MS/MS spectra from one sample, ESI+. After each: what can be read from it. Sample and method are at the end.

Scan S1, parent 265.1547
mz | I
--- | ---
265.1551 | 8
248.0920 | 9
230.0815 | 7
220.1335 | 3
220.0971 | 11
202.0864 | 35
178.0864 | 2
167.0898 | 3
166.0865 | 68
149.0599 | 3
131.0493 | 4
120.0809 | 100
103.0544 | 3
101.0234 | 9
Ion C14H21N2O3+, likely [M+H]+ of C14H20N2O3; structure open. Class: Carboxylic acids and derivatives. Confidence 0.98. RT 160 s.
Ranked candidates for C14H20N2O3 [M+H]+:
  Valylphenylalanine, CC(C)C(N)C(=O)NC(Cc1ccccc1)C(=O)O: 14%
  2-(5-aminopentanoylamino)-3-phenylpropanoic acid, NCCCCC(=O)NC(Cc1ccccc1)C(=O)O: 4%
  other: 82%
Fragment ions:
  101.0234 C4H5O3+
  166.0865 C9H12NO2+ (C5H9NO lost)
  202.0864 C12H12NO2+ (C2H9NO lost)
  220.0971 C12H14NO3+ (C2H7N lost)
  265.1551 C14H21N2O3+ precursor

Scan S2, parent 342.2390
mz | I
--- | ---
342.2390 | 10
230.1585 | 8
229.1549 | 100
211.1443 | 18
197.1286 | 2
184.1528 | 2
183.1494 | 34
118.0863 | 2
[M+H]+ of C17H31N3O4: diprotin A, CCC(C)C(N)C(=O)N1CCCC1C(=O)NC(C(=O)O)C(C)CC, or an isomer much like it. Class: Carboxylic acids and derivatives. Confidence 0.97. RT 159 s.
Ranked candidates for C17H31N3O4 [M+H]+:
  diprotin A, CCC(C)C(N)C(=O)N1CCCC1C(=O)NC(C(=O)O)C(C)CC: 19%
  Leu-Pro-Ile, CCC(C)C(NC(=O)C1CCCN1C(=O)C(N)CC(C)C)C(=O)O: 7%
  Ile-Pro-Leu, CCC(C)C(N)C(=O)N1CCCC1C(=O)NC(CC(C)C)C(=O)O: 6%
  Leu-Pro-Leu, CC(C)CC(N)C(=O)N1CCCC1C(=O)NC(CC(C)C)C(=O)O: 5%
  other: 63%
Fragment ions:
  183.1494 C10H19N2O+
  211.1443 C11H19N2O2+
  229.1549 C11H21N2O3+
  342.2390 C17H32N3O4+ precursor

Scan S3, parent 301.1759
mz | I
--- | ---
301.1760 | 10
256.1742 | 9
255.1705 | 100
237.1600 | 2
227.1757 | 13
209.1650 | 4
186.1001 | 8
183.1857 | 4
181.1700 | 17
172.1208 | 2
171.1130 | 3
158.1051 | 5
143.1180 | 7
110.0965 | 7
Ion C14H25N2O5+, likely [M+H]+ of C14H24N2O5; structure open. Confidence 0.89. RT 157 s.
Fragment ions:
  110.0965 C7H12N+
  143.1180 C7H15N2O+
  181.1700 C11H21N2+
  227.1757 C12H23N2O2+ (C2H2O3 lost)
  255.1705 C13H23N2O3+ (CH2O2 lost)
  301.1760 C14H25N2O5+ precursor

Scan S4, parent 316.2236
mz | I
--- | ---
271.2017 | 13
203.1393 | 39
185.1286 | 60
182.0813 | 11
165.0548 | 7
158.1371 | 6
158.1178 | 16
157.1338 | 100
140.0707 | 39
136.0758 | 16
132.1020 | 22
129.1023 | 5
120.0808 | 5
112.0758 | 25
Ion C15H30N3O4+, likely [M+H]+ of C15H29N3O4; structure open. Confidence 0.93. RT 158 s.
Fragment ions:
  112.0758 C6H10NO+
  132.1020 C6H14NO2+
  136.0758 C8H10NO+
  140.0707 C7H10NO2+
  157.1338 C8H17N2O+
  158.1178 C8H16NO2+
  165.0548 C9H9O3+
  185.1286 C9H17N2O2+
  203.1393 C9H19N2O3+
  271.2017 C14H27N2O3+ (CH3NO lost)

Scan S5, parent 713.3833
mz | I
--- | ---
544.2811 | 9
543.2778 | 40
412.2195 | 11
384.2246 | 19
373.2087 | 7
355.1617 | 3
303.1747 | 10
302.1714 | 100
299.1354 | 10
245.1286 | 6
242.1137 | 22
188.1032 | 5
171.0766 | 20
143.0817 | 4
Ion formula C34H54N6NaO9+; adduct and structure open. This ion alone may not settle the call. Confidence 0.93. RT 161 s.
Fragment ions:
  171.0766 C7H11N2O3+
  188.1032 C7H14N3O3+
  242.1137 C10H16N3O4+
  245.1286 C14H17N2O2+
  299.1354 C12H19N4O5+
  302.1714 C13H24N3O5+

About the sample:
Source: Roseateles sp. YR242
Acquired on: Q Exactive
This injection: method: C18 reverse phase, positive mode, Q Exactive; medium: R2A; strain: Roseateles sp. YR242; extract: methanol-water (1:1); material: culture supernatant
Title: Populus trees 153 microbial isolates
